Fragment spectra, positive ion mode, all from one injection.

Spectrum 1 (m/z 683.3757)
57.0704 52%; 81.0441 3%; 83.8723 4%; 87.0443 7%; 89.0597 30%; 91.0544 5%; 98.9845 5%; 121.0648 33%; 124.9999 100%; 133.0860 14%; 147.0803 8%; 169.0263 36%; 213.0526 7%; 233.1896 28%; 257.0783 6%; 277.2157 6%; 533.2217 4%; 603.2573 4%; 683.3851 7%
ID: Likely formula C32H59O13P ([M+H]+, ion C32H60O13P+). Likely class: Organic phosphoric acids and derivatives. Eluted at 5.8 min.
Candidates for C32H59O13P [M+H]+, with the chance of each: CC(C)(C)CC(C)(C)c1ccc(OCCOCCOCCOCCOCCOCCOCCOCCOCCOP(=O)(O)O)cc1 (in silico), p=21%; not listed, p=79%

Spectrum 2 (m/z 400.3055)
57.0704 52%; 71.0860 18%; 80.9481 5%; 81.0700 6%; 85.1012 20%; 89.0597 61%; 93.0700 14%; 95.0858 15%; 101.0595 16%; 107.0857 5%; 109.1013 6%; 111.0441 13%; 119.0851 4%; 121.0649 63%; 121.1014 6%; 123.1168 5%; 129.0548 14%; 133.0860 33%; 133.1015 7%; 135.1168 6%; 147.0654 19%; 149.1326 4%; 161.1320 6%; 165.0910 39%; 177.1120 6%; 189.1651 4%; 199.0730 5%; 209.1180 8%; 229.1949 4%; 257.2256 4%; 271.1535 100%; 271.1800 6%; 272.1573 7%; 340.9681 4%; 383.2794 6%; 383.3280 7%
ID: Likely formula C22H38O5 ([M+NH4]+, ion C22H42NO5+). Likely class: Benzene and substituted derivatives. Eluted at 5.8 min.
Candidates for C22H38O5 [M+NH4]+, with the chance of each: Triton X-45(n=4), CC(C)(C)CC(C)(C)c1ccc(OCCOCCOCCOCCO)cc1, p=27%; not listed, p=73%

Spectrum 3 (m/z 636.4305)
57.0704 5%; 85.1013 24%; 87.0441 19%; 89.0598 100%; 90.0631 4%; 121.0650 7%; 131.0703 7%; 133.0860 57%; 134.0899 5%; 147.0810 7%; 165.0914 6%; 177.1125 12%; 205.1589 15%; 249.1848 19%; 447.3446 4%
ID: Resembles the [M+NH4]+ spectrum of Nonoxynol-9 (CCCCCCCCCc1ccc(OCCOCCOCCOCCOCCOCCOCCOCCOCCO)cc1, m/z 634.4525); the precursor differs by +O -CH2. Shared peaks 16, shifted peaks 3. Ion C32H62NO11+, neutral C32H58O11. The link is tentative. Eluted at 5.9 min.

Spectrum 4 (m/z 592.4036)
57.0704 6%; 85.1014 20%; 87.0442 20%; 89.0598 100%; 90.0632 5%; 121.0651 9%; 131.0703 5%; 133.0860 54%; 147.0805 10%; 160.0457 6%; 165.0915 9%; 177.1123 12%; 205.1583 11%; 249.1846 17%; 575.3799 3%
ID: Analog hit: Nonoxynol-9 | CCCCCCCCCc1ccc(OCCOCCOCCOCCOCCOCCOCCOCCOCCO)cc1 | [M+NH4]+ | delta -42.0470 | -C3H6. (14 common, 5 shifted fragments) Likely C30H54O10, observed as [M+NH4]+. The formula is firmer than the structure. Eluted at 5.9 min.

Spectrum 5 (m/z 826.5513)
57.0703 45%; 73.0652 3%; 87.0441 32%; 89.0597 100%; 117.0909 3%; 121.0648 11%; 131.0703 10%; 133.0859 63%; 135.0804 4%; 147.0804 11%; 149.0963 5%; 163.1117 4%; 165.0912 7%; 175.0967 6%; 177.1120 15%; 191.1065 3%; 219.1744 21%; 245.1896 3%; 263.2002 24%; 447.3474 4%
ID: Likely formula C41H76O15 ([M+NH4]+, ion C41H80NO15+). Eluted at 6.1 min.

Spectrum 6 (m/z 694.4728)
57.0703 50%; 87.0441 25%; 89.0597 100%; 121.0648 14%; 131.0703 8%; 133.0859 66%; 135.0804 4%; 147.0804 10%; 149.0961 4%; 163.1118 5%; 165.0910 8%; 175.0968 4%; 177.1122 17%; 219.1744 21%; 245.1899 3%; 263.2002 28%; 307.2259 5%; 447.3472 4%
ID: Likely formula C35H64O12 ([M+NH4]+, ion C35H68NO12+). Eluted at 6.2 min.

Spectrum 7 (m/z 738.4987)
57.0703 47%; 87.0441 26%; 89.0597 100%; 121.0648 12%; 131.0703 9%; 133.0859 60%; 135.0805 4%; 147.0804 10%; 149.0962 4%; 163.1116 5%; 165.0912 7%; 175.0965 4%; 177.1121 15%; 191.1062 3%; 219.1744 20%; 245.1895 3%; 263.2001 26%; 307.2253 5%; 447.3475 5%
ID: Likely formula C37H68O13 ([M+NH4]+, ion C37H72NO13+). Eluted at 6.2 min.

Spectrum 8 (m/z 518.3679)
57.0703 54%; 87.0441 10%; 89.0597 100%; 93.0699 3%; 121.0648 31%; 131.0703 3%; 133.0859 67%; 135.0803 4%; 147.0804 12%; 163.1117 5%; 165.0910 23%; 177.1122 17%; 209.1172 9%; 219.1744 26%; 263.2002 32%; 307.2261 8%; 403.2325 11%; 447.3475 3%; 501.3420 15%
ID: Likely formula C27H48O8 ([M+NH4]+, ion C27H52NO8+). Likely class: Benzene and substituted derivatives. Eluted at 6.2 min.

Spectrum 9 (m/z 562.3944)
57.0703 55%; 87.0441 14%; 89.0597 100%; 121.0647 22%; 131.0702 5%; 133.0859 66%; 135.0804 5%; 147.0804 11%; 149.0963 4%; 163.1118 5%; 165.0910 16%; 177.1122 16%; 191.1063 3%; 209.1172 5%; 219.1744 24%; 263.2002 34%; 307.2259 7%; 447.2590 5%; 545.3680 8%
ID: Likely formula C29H52O9 ([M+NH4]+, ion C29H56NO9+). Eluted at 6.2 min.

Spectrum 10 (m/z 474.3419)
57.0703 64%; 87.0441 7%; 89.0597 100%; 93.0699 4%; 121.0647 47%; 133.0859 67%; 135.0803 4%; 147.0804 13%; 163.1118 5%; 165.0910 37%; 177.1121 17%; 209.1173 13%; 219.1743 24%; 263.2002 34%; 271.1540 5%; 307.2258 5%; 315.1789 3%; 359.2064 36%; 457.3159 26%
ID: Likely formula C25H44O7 ([M+NH4]+, ion C25H48NO7+). Likely class: Benzene and substituted derivatives. Eluted at 6.2 min.

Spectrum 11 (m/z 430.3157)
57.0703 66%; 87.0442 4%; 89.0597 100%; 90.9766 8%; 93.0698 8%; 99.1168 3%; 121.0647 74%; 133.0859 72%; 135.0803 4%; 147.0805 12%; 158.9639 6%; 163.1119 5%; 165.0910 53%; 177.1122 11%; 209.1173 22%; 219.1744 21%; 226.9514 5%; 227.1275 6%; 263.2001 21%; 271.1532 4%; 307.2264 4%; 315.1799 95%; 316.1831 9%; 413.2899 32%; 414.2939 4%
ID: Likely formula C23H40O6 ([M+NH4]+, ion C23H44NO6+). Eluted at 6.2 min.

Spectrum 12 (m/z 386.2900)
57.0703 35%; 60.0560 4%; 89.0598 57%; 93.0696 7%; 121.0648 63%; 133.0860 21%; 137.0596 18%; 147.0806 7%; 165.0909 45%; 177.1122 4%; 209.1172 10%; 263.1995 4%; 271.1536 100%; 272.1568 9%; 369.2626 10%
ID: The ion is C21H40NO5+. Eluted at 6.2 min.

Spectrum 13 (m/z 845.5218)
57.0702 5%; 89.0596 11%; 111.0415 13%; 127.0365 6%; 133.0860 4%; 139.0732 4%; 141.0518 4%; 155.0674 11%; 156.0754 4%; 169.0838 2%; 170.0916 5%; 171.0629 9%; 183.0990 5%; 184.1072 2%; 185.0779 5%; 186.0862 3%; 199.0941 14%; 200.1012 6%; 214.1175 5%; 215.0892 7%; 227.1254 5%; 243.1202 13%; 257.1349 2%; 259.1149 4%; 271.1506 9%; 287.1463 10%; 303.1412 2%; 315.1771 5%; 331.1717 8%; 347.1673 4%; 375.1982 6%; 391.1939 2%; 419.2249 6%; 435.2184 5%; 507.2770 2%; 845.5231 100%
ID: Likely formula C42H78O15 ([M+Na]+, ion C42H78NaO15+). Eluted at 6.3 min.
Candidates for C42H78O15 [M+Na]+, with the chance of each: Triton X-100.14, CC(C)(C)CC(C)(C)c1ccc(OCCOCCOCCOCCOCCOCCOCCOCCOCCOCCOCCOCCOCCOCCO)cc1, p=41%; CCCCCCCCc1ccc(OCCOCCOCCOCCOCCOCCOCCOCCOCCOCCOCCOCCOCCOCCO)cc1, p=16%; not listed, p=43%

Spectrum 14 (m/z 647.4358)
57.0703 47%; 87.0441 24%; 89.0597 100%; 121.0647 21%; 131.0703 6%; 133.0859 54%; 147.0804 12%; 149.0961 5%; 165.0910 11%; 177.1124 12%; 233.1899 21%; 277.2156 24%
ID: The ion is C34H63O11+. Likely class: Benzene and substituted derivatives. Eluted at 6.4 min.

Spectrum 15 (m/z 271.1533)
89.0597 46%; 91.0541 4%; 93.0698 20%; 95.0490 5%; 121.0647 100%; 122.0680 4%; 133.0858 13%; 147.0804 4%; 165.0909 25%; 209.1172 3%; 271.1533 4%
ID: The ion is C14H23O5+. Likely class: Phenol ethers. Possibly formed in the source. Eluted at 6.4 min.

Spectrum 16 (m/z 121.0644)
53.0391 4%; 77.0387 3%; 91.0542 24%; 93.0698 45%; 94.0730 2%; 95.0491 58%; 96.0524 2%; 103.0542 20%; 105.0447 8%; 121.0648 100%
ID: The ion is C8H9O+. Likely class: Benzene and substituted derivatives. Possibly formed in the source. Eluted at 6.4 min.

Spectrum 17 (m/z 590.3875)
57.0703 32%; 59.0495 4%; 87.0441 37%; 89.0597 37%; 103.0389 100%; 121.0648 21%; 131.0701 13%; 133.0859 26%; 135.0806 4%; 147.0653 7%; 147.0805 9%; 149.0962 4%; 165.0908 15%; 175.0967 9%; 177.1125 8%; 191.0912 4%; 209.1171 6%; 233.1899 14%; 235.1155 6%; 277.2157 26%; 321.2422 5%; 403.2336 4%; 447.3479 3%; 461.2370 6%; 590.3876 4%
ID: Likely formula C30H52O10 ([M+NH4]+, ion C30H56NO10+). Likely class: Benzene and substituted derivatives. Eluted at 6.4 min.
Candidates for C30H52O10 [M+NH4]+, with the chance of each: CC(C)(C)CC(C)(C)c1ccc(OCCOCCOCCOCCOCCOCCOCCOCC(=O)O)cc1 (in silico), p=18%; CCCCCCCCc1ccc(OCCOCCOCCOCCOCCOCCOCCOCC(=O)O)cc1, p=7%; not listed, p=75%

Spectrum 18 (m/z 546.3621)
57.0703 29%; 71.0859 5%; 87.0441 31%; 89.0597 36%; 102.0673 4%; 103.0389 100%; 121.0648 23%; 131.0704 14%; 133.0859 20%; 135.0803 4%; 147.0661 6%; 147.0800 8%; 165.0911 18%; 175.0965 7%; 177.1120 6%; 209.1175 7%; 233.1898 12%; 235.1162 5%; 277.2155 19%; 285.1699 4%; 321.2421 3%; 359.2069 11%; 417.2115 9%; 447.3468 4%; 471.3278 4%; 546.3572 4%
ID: Likely formula C28H48O9 ([M+NH4]+, ion C28H52NO9+). Eluted at 6.5 min.
Candidates for C28H48O9 [M+NH4]+, with the chance of each: CC(C)(C)CC(C)(C)c1ccc(OCCOCCOCCOCCOCCOCCOCC(=O)O)cc1 (in silico), p=22%; CCCCCCCCc1ccc(OCCOCCOCCOCCOCCOCCOCC(=O)O)cc1, p=6%; not listed, p=72%

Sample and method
Source: Homo sapiens
Acquired on: Q Exactive
Study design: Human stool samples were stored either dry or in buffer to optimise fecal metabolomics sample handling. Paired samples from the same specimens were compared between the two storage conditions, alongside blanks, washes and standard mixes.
Method: C18 RP UHPLC positive, Q Exactive
Material: stool
Treatment: stored in buffer
Data set: Neurogerm Core buffer-stored samples.
